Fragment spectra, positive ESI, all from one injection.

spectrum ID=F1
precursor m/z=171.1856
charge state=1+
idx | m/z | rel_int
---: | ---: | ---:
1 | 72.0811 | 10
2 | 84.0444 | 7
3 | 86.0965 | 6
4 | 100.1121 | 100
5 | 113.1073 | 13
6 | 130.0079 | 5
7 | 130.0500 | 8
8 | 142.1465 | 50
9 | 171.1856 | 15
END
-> Likely formula C10H22N2 ([M+H]+, ion C10H23N2+). Retention 10.3 min.
Annotated peaks: 72.0811 = C4H10N+ (loss of C6H13N); 86.0965 = C5H12N+ (loss of C5H11N); 100.1121 = C6H14N+ (loss of C4H9N); 113.1073 = C6H13N2+ (loss of C4H10); 171.1856 = precursor
Structure candidates for C10H22N2 [M+H]+, most likely first: N,N,N',N'-tetraethylethene-1,2-diamine, CCN(C=CN(CC)CC)CC 0.17; other 0.83

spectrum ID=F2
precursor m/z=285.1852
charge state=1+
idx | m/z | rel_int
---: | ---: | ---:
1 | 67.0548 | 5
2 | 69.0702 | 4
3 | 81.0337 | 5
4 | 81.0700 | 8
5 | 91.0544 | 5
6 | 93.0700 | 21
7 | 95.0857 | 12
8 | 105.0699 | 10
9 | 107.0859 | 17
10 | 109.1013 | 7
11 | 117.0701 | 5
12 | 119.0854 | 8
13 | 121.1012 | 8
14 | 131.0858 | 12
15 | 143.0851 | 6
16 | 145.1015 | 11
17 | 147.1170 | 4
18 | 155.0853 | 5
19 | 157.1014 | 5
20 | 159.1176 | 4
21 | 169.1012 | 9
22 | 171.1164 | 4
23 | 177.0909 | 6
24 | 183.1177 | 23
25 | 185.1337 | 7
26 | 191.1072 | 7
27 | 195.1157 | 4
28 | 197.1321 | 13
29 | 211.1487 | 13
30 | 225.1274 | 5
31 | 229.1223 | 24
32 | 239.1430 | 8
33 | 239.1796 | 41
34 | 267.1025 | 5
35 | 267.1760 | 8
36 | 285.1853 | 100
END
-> Composition C19H25O2+; not identified further. Retention 7.8 min.
Annotated peaks: 67.0548 = C5H7+; 69.0702 = C5H9+; 81.0337 = C5H5O+; 81.0700 = C6H9+; 91.0544 = C7H7+ (loss of C12H18O2); 93.0700 = C7H9+ (loss of C12H16O2); 95.0857 = C7H11+ (loss of C12H14O2); 105.0699 = C8H9+ (loss of C11H16O2); 107.0859 = C8H11+ (loss of C11H14O2); 109.1013 = C8H13+ (loss of C11H12O2); 117.0701 = C9H9+ (loss of C10H16O2); 119.0854 = C9H11+ (loss of C10H14O2); 121.1012 = C9H13+ (loss of C10H12O2); 131.0858 = C10H11+ (loss of C9H14O2); 143.0851 = C11H11+ (loss of C8H14O2); 145.1015 = C11H13+ (loss of C8H12O2); 147.1170 = C11H15+ (loss of C8H10O2); 155.0853 = C12H11+ (loss of C7H14O2); 157.1014 = C12H13+ (loss of C7H12O2); 159.1176 = C12H15+ (loss of C7H10O2); 169.1012 = C13H13+ (loss of C6H12O2); 171.1164 = C13H15+ (loss of C6H10O2); 177.0909 = C11H13O2+ (loss of C8H12); 183.1177 = C14H15+ (loss of C5H10O2); 191.1072 = C12H15O2+ (loss of C7H10); 197.1321 = C15H17+ (loss of C4H8O2); 211.1487 = C16H19+ (loss of C3H6O2); 225.1274 = C16H17O+ (loss of C3H8O); 229.1223 = C15H17O2+ (loss of C4H8); 239.1430 = C17H19O+ (loss of C2H6O); 239.1796 = C18H23+ (loss of CH2O2); 285.1853 = precursor

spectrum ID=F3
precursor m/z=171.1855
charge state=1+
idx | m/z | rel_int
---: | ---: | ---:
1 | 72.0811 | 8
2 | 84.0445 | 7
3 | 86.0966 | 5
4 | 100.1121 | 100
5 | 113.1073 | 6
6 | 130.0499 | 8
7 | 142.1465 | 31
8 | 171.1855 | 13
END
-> Likely formula C10H22N2 ([M+H]+, ion C10H23N2+). Retention 10.6 min.
Annotated peaks: 72.0811 = C4H10N+ (loss of C6H13N); 86.0966 = C5H12N+ (loss of C5H11N); 100.1121 = C6H14N+ (loss of C4H9N); 113.1073 = C6H13N2+ (loss of C4H10); 171.1855 = precursor
Structure candidates for C10H22N2 [M+H]+, most likely first: N,N,N',N'-tetraethylethene-1,2-diamine, CCN(C=CN(CC)CC)CC 0.17; other 0.83

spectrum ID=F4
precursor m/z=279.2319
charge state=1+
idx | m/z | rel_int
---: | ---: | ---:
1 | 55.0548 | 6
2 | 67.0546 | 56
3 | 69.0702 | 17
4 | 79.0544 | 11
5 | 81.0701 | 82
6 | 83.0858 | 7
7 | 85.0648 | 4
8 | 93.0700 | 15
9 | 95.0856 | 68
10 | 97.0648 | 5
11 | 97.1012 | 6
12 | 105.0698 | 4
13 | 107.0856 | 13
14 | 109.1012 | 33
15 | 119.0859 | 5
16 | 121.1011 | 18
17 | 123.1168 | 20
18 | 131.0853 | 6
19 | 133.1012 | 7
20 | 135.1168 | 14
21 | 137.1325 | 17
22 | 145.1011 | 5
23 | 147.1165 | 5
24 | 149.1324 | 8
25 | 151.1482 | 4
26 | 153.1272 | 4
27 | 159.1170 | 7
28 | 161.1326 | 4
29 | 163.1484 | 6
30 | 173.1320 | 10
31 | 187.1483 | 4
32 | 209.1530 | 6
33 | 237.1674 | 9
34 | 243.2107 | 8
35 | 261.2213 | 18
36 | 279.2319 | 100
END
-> Composition C18H31O2+; not identified further. Retention 10.4 min.
Annotated peaks: 55.0548 = C4H7+; 67.0546 = C5H7+; 69.0702 = C5H9+; 79.0544 = C6H7+; 81.0701 = C6H9+ (loss of C12H22O2); 83.0858 = C6H11+ (loss of C12H20O2); 85.0648 = C5H9O+ (loss of C13H22O); 93.0700 = C7H9+ (loss of C11H22O2); 95.0856 = C7H11+ (loss of C11H20O2); 97.0648 = C6H9O+ (loss of C12H22O); 97.1012 = C7H13+ (loss of C11H18O2); 105.0698 = C8H9+ (loss of C10H22O2); 107.0856 = C8H11+ (loss of C10H20O2); 109.1012 = C8H13+ (loss of C10H18O2); 119.0859 = C9H11+ (loss of C9H20O2); 121.1011 = C9H13+ (loss of C9H18O2); 123.1168 = C9H15+ (loss of C9H16O2); 131.0853 = C10H11+ (loss of C8H20O2); 133.1012 = C10H13+ (loss of C8H18O2); 135.1168 = C10H15+ (loss of C8H16O2); 137.1325 = C10H17+ (loss of C8H14O2); 145.1011 = C11H13+ (loss of C7H18O2); 147.1165 = C11H15+ (loss of C7H16O2); 149.1324 = C11H17+ (loss of C7H14O2); 151.1482 = C11H19+ (loss of C7H12O2); 153.1272 = C10H17O+ (loss of C8H14O); 161.1326 = C12H17+ (loss of C6H14O2); 163.1484 = C12H19+ (loss of C6H12O2); 209.1530 = C13H21O2+ (loss of C5H10); 243.2107 = C18H27+ (loss of 2 H2O); 261.2213 = C18H29O+ (loss of H2O); 279.2319 = precursor

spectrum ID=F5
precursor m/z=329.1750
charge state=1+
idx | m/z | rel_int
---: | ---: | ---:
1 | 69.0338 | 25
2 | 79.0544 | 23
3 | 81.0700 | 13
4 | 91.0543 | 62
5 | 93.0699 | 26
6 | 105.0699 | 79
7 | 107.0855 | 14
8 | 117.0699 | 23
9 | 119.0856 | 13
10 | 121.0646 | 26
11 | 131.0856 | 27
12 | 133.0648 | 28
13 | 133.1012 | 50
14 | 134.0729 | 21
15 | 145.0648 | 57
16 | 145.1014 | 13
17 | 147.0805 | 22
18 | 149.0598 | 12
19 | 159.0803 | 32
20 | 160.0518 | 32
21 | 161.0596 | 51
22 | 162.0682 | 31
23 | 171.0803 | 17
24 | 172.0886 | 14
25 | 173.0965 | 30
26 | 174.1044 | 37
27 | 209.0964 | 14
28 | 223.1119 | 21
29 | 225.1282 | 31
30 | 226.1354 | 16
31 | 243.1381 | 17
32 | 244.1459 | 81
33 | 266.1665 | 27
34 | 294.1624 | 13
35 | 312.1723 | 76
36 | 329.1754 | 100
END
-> Composition C20H25O4+; not identified further. Retention 8.1 min.
Annotated peaks: 69.0338 = C4H5O+; 79.0544 = C6H7+; 81.0700 = C6H9+; 91.0543 = C7H7+; 93.0699 = C7H9+; 105.0699 = C8H9+; 107.0855 = C8H11+; 117.0699 = C9H9+; 119.0856 = C9H11+; 121.0646 = C8H9O+; 131.0856 = C10H11+ (loss of C10H14O4); 133.0648 = C9H9O+ (loss of C11H16O3); 133.1012 = C10H13+ (loss of C10H12O4); 134.0729 = C9H10O+•; 145.0648 = C10H9O+ (loss of C10H16O3); 145.1014 = C11H13+ (loss of C9H12O4); 147.0805 = C10H11O+ (loss of C10H14O3); 149.0598 = C9H9O2+ (loss of C11H16O2); 159.0803 = C11H11O+ (loss of C9H14O3); 160.0518 = C10H8O2+•; 161.0596 = C10H9O2+ (loss of C10H16O2); 162.0682 = C10H10O2+•; 171.0803 = C12H11O+ (loss of C8H14O3); 172.0886 = C12H12O+•; 173.0965 = C12H13O+ (loss of C8H12O3); 174.1044 = C12H14O+•; 209.0964 = C15H13O+ (loss of C5H12O3); 223.1119 = C16H15O+ (loss of C4H10O3); 225.1282 = C16H17O+ (loss of C4H8O3); 226.1354 = C16H18O+•; 243.1381 = C16H19O2+ (loss of C4H6O2); 244.1459 = C16H20O2+•; 266.1665 = C19H22O+•; 294.1624 = C20H22O2+•; 312.1723 = C20H24O3+•; 329.1754 = precursor

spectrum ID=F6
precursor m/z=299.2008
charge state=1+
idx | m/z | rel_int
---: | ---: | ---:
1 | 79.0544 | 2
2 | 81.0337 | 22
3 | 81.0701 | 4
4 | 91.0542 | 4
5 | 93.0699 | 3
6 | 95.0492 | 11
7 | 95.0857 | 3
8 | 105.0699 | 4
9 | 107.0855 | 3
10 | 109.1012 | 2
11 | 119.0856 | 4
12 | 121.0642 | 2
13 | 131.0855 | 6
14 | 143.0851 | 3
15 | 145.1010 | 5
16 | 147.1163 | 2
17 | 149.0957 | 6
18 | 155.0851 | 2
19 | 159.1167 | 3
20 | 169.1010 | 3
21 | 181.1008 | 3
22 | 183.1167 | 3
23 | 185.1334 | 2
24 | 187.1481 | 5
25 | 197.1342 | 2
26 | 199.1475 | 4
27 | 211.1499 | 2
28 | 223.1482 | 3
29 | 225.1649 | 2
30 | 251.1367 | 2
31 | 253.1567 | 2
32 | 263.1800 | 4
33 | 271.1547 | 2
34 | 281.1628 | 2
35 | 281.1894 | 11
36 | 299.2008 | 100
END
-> Composition C20H27O2+; not identified further. Retention 11.2 min.
Annotated peaks: 79.0544 = C6H7+; 81.0337 = C5H5O+; 81.0701 = C6H9+; 91.0542 = C7H7+; 93.0699 = C7H9+; 95.0492 = C6H7O+; 95.0857 = C7H11+; 105.0699 = C8H9+ (loss of C12H18O2); 107.0855 = C8H11+ (loss of C12H16O2); 109.1012 = C8H13+ (loss of C12H14O2); 119.0856 = C9H11+ (loss of C11H16O2); 121.0642 = C8H9O+ (loss of C12H18O); 131.0855 = C10H11+ (loss of C10H16O2); 143.0851 = C11H11+ (loss of C9H16O2); 145.1010 = C11H13+ (loss of C9H14O2); 147.1163 = C11H15+ (loss of C9H12O2); 149.0957 = C10H13O+ (loss of C10H14O); 155.0851 = C12H11+ (loss of C8H16O2); 159.1167 = C12H15+ (loss of C8H12O2); 169.1010 = C13H13+ (loss of C7H14O2); 181.1008 = C14H13+ (loss of C6H14O2); 183.1167 = C14H15+ (loss of C6H12O2); 185.1334 = C14H17+ (loss of C6H10O2); 187.1481 = C14H19+ (loss of C6H8O2); 199.1475 = C15H19+ (loss of C5H8O2); 223.1482 = C17H19+ (loss of C3H8O2); 263.1800 = C20H23+ (loss of 2 H2O); 281.1894 = C20H25O+ (loss of H2O); 299.2008 = precursor

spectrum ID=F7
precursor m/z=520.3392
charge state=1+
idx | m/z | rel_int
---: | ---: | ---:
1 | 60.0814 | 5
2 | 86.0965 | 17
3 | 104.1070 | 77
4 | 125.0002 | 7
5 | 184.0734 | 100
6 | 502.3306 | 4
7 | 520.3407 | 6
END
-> LPC 18:2, C26H50NO7P, [M+H]+; lysophosphatidylcholine by its class-specific fragments. Retention 10.9 min.
Annotated peaks: 60.0814 = C3H10N+; 86.0965 = C5H12N+; 104.1070 = C5H14NO+; 125.0002 = C2H6O4P+; 184.0734 = C5H15NO4P+; 502.3306 = C26H49NO6P+ (loss of H2O); 520.3407 = precursor

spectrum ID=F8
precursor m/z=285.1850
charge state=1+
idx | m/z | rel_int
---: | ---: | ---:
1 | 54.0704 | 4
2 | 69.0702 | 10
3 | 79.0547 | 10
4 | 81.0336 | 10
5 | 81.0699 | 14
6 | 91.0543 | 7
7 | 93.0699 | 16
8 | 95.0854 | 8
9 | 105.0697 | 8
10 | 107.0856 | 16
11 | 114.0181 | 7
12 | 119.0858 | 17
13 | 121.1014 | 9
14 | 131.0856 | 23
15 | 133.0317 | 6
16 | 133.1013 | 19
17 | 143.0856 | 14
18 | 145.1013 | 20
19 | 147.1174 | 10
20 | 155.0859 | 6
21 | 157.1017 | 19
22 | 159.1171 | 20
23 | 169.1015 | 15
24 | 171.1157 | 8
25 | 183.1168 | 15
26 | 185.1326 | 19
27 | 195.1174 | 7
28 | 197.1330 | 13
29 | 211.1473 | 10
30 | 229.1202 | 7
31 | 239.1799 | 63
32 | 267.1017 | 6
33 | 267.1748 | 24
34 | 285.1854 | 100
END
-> Composition C19H25O2+; not identified further. Retention 8.7 min.
Annotated peaks: 69.0702 = C5H9+; 79.0547 = C6H7+; 81.0336 = C5H5O+; 81.0699 = C6H9+; 91.0543 = C7H7+ (loss of C12H18O2); 93.0699 = C7H9+ (loss of C12H16O2); 95.0854 = C7H11+ (loss of C12H14O2); 105.0697 = C8H9+ (loss of C11H16O2); 107.0856 = C8H11+ (loss of C11H14O2); 119.0858 = C9H11+ (loss of C10H14O2); 121.1014 = C9H13+ (loss of C10H12O2); 131.0856 = C10H11+ (loss of C9H14O2); 133.1013 = C10H13+ (loss of C9H12O2); 143.0856 = C11H11+ (loss of C8H14O2); 145.1013 = C11H13+ (loss of C8H12O2); 147.1174 = C11H15+ (loss of C8H10O2); 155.0859 = C12H11+ (loss of C7H14O2); 157.1017 = C12H13+ (loss of C7H12O2); 159.1171 = C12H15+ (loss of C7H10O2); 169.1015 = C13H13+ (loss of C6H12O2); 183.1168 = C14H15+ (loss of C5H10O2); 185.1326 = C14H17+ (loss of C5H8O2); 195.1174 = C15H15+ (loss of C4H10O2); 197.1330 = C15H17+ (loss of C4H8O2); 211.1473 = C16H19+ (loss of C3H6O2); 239.1799 = C18H23+ (loss of CH2O2); 267.1748 = C19H23O+ (loss of H2O); 285.1854 = precursor
Structure candidates, most likely first: acalycixeniolide C, C=C=CCC=C1C(=O)OCC2C(=C)CCC=C(C)CCC12 as [M+H]+ 0.06; C=C1CCC2OC2(C)CCC2C(=CC=CCC)C(=O)OCC12 as [M+H-H2O]+ 0.04; other 0.90

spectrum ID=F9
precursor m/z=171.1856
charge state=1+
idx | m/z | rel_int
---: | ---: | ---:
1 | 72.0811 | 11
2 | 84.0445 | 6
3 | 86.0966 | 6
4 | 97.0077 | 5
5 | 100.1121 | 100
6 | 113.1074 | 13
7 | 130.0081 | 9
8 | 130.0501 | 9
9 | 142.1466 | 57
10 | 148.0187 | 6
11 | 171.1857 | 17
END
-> Likely formula C10H22N2 ([M+H]+, ion C10H23N2+). Retention 9.8 min.
Annotated peaks: 72.0811 = C4H10N+ (loss of C6H13N); 86.0966 = C5H12N+ (loss of C5H11N); 100.1121 = C6H14N+ (loss of C4H9N); 113.1074 = C6H13N2+ (loss of C4H10); 171.1857 = precursor
Structure candidates for C10H22N2 [M+H]+, most likely first: N,N,N',N'-tetraethylethene-1,2-diamine, CCN(C=CN(CC)CC)CC 0.17; other 0.83

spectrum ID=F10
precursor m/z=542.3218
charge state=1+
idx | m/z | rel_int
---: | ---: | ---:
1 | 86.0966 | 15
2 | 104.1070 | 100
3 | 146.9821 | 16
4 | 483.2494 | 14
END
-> Likely formula C26H50NO7P ([M+Na]+, ion C26H50NNaO7P+). Retention 10.8 min.
Annotated peaks: 86.0966 = C5H12N+; 104.1070 = C5H14NO+; 146.9821 = C2H5NaO4P+; 483.2494 = C23H41NaO7P+ (loss of C3H9N)

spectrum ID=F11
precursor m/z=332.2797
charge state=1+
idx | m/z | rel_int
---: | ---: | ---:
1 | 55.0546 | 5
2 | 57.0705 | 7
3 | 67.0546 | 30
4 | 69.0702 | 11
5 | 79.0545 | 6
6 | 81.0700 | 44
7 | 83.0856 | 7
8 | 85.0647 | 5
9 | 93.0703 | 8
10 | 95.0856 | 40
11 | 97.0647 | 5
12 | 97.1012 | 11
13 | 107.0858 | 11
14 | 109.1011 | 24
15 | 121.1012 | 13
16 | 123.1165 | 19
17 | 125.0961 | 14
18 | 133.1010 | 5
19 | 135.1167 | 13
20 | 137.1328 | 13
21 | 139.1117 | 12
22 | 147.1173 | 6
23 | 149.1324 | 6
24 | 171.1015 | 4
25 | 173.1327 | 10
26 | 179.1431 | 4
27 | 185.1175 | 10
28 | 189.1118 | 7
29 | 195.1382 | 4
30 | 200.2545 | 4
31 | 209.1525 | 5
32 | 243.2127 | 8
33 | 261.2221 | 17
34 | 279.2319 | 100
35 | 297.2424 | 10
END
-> Likely formula C18H34O4 ([M+NH4]+, ion C18H38NO4+). Class: Fatty Acyls. Retention 10.4 min.
Annotated peaks: 55.0546 = C4H7+; 57.0705 = C4H9+; 67.0546 = C5H7+; 69.0702 = C5H9+; 79.0545 = C6H7+; 81.0700 = C6H9+; 83.0856 = C6H11+; 85.0647 = C5H9O+; 93.0703 = C7H9+; 95.0856 = C7H11+; 97.0647 = C6H9O+; 97.1012 = C7H13+; 107.0858 = C8H11+; 109.1011 = C8H13+; 121.1012 = C9H13+; 123.1165 = C9H15+; 125.0961 = C8H13O+; 133.1010 = C10H13+ (loss of C8H25NO4); 135.1167 = C10H15+ (loss of C8H23NO4); 137.1328 = C10H17+ (loss of C8H21NO4); 139.1117 = C9H15O+ (loss of C9H23NO3); 147.1173 = C11H15+ (loss of C7H23NO4); 149.1324 = C11H17+ (loss of C7H21NO4); 171.1015 = C9H15O3+ (loss of C9H23NO); 173.1327 = C13H17+ (loss of C5H21NO4); 179.1431 = C12H19O+ (loss of C6H19NO3); 189.1118 = C9H17O4+ (loss of C9H21N); 261.2221 = C18H29O+ (loss of H9NO3); 279.2319 = C18H31O2+ (loss of 2 H2O + NH3); 297.2424 = C18H33O3+ (loss of H2O + NH3)

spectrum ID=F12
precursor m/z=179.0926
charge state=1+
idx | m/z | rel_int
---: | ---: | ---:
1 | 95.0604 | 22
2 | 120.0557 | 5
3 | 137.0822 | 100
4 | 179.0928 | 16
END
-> Composition C8H11N4O+; not identified further. Retention 13.4 min.
Annotated peaks: 95.0604 = C5H7N2+ (loss of C3H4N2O); 120.0557 = C6H6N3+ (loss of C2H5NO); 137.0822 = C6H9N4+ (loss of C2H2O); 179.0928 = precursor

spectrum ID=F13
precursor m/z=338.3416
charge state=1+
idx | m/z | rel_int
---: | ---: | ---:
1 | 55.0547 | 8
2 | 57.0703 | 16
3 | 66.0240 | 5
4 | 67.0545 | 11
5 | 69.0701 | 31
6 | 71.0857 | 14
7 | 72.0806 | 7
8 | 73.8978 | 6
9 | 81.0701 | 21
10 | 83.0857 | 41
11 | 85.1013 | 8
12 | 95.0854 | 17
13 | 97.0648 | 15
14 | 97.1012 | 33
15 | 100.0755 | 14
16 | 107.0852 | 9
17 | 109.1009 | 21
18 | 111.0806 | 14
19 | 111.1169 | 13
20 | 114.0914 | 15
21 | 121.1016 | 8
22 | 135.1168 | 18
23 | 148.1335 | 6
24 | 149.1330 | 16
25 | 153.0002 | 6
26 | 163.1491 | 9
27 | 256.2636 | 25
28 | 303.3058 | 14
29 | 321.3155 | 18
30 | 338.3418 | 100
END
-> Composition C22H44NO+; not identified further. May be an in-source fragment. Retention 12.7 min.
Annotated peaks: 55.0547 = C4H7+; 57.0703 = C4H9+; 67.0545 = C5H7+; 69.0701 = C5H9+; 71.0857 = C5H11+; 72.0806 = C4H10N+; 81.0701 = C6H9+; 83.0857 = C6H11+; 85.1013 = C6H13+; 95.0854 = C7H11+; 97.0648 = C6H9O+; 97.1012 = C7H13+; 100.0755 = C5H10NO+; 107.0852 = C8H11+; 109.1009 = C8H13+; 111.0806 = C7H11O+; 111.1169 = C8H15+; 114.0914 = C6H12NO+; 121.1016 = C9H13+; 135.1168 = C10H15+; 149.1330 = C11H17+ (loss of C11H27NO); 163.1491 = C12H19+ (loss of C10H25NO); 256.2636 = C16H34NO+ (loss of C6H10); 303.3058 = C22H39+ (loss of H2O + NH3); 321.3155 = C22H41O+ (loss of NH3); 338.3418 = precursor

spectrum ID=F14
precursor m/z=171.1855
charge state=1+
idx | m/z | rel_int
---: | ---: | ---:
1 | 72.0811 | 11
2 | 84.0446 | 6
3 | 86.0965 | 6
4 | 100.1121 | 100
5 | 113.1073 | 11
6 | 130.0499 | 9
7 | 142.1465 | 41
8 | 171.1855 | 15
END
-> Likely formula C10H22N2 ([M+H]+, ion C10H23N2+). Retention 10.4 min.
Annotated peaks: 72.0811 = C4H10N+ (loss of C6H13N); 86.0965 = C5H12N+ (loss of C5H11N); 100.1121 = C6H14N+ (loss of C4H9N); 113.1073 = C6H13N2+ (loss of C4H10); 171.1855 = precursor
Structure candidates for C10H22N2 [M+H]+, most likely first: N,N,N',N'-tetraethylethene-1,2-diamine, CCN(C=CN(CC)CC)CC 0.17; other 0.83

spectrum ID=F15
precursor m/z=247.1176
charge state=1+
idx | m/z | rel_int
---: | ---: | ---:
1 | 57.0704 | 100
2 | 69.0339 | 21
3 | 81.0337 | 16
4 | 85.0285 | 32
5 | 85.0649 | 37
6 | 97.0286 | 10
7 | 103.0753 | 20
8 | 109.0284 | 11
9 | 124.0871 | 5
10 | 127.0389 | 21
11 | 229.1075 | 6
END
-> Composition C11H19O6+; not identified further. Retention 7.8 min.
Annotated peaks: 57.0704 = C4H9+ (loss of C7H10O6); 69.0339 = C4H5O+ (loss of C7H14O5); 81.0337 = C5H5O+ (loss of C6H14O5); 85.0285 = C4H5O2+ (loss of C7H14O4); 85.0649 = C5H9O+ (loss of C6H10O5); 97.0286 = C5H5O2+ (loss of C6H14O4); 103.0753 = C5H11O2+ (loss of C6H8O4); 109.0284 = C6H5O2+ (loss of C5H14O4); 127.0389 = C6H7O3+ (loss of C5H12O3); 229.1075 = C11H17O5+ (loss of H2O)

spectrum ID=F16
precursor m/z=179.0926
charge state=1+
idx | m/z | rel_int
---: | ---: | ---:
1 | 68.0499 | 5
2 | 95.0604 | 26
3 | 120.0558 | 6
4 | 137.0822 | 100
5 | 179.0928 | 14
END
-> Composition C8H11N4O+; not identified further. Retention 13.5 min.
Annotated peaks: 68.0499 = C4H6N+ (loss of C4H5N3O); 95.0604 = C5H7N2+ (loss of C3H4N2O); 120.0558 = C6H6N3+ (loss of C2H5NO); 137.0822 = C6H9N4+ (loss of C2H2O); 179.0928 = precursor

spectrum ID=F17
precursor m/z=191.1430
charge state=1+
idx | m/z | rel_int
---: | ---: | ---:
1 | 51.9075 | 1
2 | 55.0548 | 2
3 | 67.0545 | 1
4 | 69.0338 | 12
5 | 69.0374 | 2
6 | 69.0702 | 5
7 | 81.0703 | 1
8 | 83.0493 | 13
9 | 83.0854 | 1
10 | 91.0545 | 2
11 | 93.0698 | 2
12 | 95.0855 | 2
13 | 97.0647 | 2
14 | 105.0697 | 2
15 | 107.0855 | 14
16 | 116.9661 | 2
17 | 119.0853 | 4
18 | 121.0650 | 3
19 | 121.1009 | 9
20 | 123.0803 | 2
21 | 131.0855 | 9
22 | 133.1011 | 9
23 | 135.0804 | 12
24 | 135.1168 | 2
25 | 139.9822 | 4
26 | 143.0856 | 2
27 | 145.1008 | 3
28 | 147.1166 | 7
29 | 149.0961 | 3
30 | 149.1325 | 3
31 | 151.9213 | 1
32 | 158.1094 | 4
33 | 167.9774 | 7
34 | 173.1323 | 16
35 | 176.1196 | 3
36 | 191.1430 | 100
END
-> Likely formula C13H18O ([M+H]+, ion C13H19O+). Retention 10.2 min.
Annotated peaks: 55.0548 = C4H7+ (loss of C9H12O); 67.0545 = C5H7+ (loss of C8H12O); 69.0338 = C4H5O+ (loss of C9H14); 69.0702 = C5H9+ (loss of C8H10O); 81.0703 = C6H9+ (loss of C7H10O); 83.0493 = C5H7O+ (loss of C8H12); 83.0854 = C6H11+ (loss of C7H8O); 91.0545 = C7H7+ (loss of C6H12O); 93.0698 = C7H9+ (loss of C6H10O); 95.0855 = C7H11+ (loss of C6H8O); 97.0647 = C6H9O+ (loss of C7H10); 105.0697 = C8H9+ (loss of C5H10O); 107.0855 = C8H11+ (loss of C5H8O); 119.0853 = C9H11+ (loss of C4H8O); 121.0650 = C8H9O+ (loss of C5H10); 121.1009 = C9H13+ (loss of C4H6O); 123.0803 = C8H11O+ (loss of C5H8); 131.0855 = C10H11+ (loss of C3H8O); 133.1011 = C10H13+ (loss of C3H6O); 135.0804 = C9H11O+ (loss of C4H8); 135.1168 = C10H15+ (loss of C3H4O); 143.0856 = C11H11+ (loss of C2H8O); 145.1008 = C11H13+ (loss of C2H6O); 147.1166 = C11H15+ (loss of C2H4O); 149.0961 = C10H13O+ (loss of C3H6); 149.1325 = C11H17+ (loss of C2H2O); 158.1094 = C12H14+•; 173.1323 = C13H17+ (loss of H2O); 176.1196 = C12H16O+•; 191.1430 = precursor
Structure candidates for C13H18O [M+H]+, most likely first: 4-[(E)-but-2-enylidene]-3,5,5-trimethylcyclohex-2-en-1-one, CC=CC=C1C(C)=CC(=O)CC1(C)C 0.28; Damascenone, CC=CC(=O)C1=C(C)C=CCC1(C)C 0.26; 1,5,9-trimethylbicyclo[4.3.1]deca-4,8-dien-3-one, CC1=CC(=O)CC2(C)CC1CC=C2C 0.04; 4,8,8a-trimethyl-1,4a,5,6-tetrahydronaphthalen-2-one, CC1=CC(=O)CC2(C)C(C)=CCCC12 0.04; 5,5,7-trimethyl-3,4,4a,6-tetrahydronaphthalen-2-one, CC1=CC2=CC(=O)CCC2C(C)(C)C1 0.03; other 0.35

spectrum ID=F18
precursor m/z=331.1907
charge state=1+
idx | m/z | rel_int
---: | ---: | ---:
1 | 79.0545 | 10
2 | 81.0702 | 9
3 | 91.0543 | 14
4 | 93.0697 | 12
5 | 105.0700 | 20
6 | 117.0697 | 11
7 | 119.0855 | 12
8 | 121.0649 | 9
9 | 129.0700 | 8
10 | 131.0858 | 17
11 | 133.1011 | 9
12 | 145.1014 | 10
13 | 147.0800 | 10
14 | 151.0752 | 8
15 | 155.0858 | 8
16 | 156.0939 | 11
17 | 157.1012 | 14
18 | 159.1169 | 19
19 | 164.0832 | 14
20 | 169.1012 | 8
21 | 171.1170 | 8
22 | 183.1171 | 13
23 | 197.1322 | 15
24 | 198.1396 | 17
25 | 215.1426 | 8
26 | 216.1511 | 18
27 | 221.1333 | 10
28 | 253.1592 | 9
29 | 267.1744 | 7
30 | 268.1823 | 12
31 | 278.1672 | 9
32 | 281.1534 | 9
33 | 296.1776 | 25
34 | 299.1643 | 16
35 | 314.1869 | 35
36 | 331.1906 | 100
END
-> Composition C20H27O4+; not identified further. Retention 9.1 min.
Annotated peaks: 79.0545 = C6H7+; 81.0702 = C6H9+; 91.0543 = C7H7+; 93.0697 = C7H9+; 105.0700 = C8H9+; 117.0697 = C9H9+; 119.0855 = C9H11+; 121.0649 = C8H9O+; 129.0700 = C10H9+; 131.0858 = C10H11+; 133.1011 = C10H13+ (loss of C10H14O4); 145.1014 = C11H13+ (loss of C9H14O4); 147.0800 = C10H11O+ (loss of C10H16O3); 151.0752 = C9H11O2+ (loss of C11H16O2); 155.0858 = C12H11+ (loss of C8H16O4); 156.0939 = C12H12+•; 157.1012 = C12H13+ (loss of C8H14O4); 159.1169 = C12H15+ (loss of C8H12O4); 164.0832 = C10H12O2+•; 169.1012 = C13H13+ (loss of C7H14O4); 171.1170 = C13H15+ (loss of C7H12O4); 183.1171 = C14H15+ (loss of C6H12O4); 197.1322 = C15H17+ (loss of C5H10O4); 198.1396 = C15H18+•; 215.1426 = C15H19O+ (loss of C5H8O3); 216.1511 = C15H20O+•; 221.1333 = C17H17+ (loss of C3H10O4); 253.1592 = C18H21O+ (loss of C2H6O3); 267.1744 = C19H23O+ (loss of CH2O2 + H2O); 268.1823 = C19H24O+•; 278.1672 = C20H22O+•; 281.1534 = C19H21O2+ (loss of CH6O2); 296.1776 = C20H24O2+•; 299.1643 = C19H23O3+ (loss of CH4O); 314.1869 = C20H26O3+•; 331.1906 = precursor

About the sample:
Organism or sample type: Paenibacillus peoriae
MS platform: Q Exactive
Study design: Three Paenibacillus species were grown in spent coffee grounds and sampled over an 8-day incubation. Uninoculated coffee grounds and culture medium blanks serve as controls to see how each bacterium changes the coffee metabolome.
Sample metadata: method: C18 positive mode Q Exactive; extract: methanol-water 1:1; material: spent coffee grounds; time: 4 days; treatment: inoculated with Paenibacillus
Title: Paenibacillus in spent coffee grounds
